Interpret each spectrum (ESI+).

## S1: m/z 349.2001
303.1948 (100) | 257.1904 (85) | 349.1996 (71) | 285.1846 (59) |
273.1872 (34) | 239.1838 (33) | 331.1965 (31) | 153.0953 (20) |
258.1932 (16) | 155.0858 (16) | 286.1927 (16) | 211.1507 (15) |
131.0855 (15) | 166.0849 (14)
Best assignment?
Ion formula C20H29O5+; adduct and structure open. RT = 225 s.
Fragment ions: m/z 131.0855 C10H11+; m/z 155.0858 C12H11+; m/z 257.1904 C18H25O+ (loss of C2H4O4); m/z 285.1846 C19H25O2+ (loss of CH2O2 + H2O); m/z 286.1927 C19H26O2+•; m/z 303.1948 C19H27O3+ (loss of CH2O2); m/z 349.1996 precursor

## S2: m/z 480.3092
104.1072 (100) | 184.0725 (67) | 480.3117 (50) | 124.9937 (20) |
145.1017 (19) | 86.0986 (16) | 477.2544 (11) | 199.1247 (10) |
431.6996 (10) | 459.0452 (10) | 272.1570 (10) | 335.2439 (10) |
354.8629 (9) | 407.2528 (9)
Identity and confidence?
Fragments are those of a lysophosphatidylcholine. Mass fits LPC 15:1, C23H46NO7P, as [M+H]+. Double-bond position and branching are not determined. RT = 245 s.
Fragment ions: m/z 104.1072 C5H14NO+; m/z 145.1017 C11H13+; m/z 184.0725 C5H15NO4P+; m/z 480.3117 precursor

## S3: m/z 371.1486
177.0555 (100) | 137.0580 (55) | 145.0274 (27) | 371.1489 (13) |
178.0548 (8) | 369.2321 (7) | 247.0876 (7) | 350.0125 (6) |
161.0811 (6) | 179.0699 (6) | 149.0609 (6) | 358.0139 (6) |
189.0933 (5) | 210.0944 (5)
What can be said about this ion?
Ion formula C21H23O6+; adduct and structure open. RT = 299 s.
Fragment ions: m/z 161.0811 C7H13O4+; m/z 177.0555 C10H9O3+; m/z 179.0699 C10H11O3+; m/z 371.1489 precursor

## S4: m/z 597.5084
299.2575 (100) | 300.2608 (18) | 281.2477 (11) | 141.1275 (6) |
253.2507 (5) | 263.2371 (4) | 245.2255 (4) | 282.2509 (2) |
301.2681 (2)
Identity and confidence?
Ion formula C36H69O6+; adduct and structure open. Class: Fatty Acyls. RT = 403 s.
Fragment ions: m/z 141.1275 C9H17O+; m/z 281.2477 C18H33O2+; m/z 299.2575 C18H35O3+

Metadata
Sample origin: Homo sapiens
Mass spectrometer: maXis
Study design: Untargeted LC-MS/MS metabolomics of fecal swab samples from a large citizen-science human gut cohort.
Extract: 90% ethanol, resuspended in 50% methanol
Material: feces
Clinical group: healthy
Data set: AmericanGut3K dataset
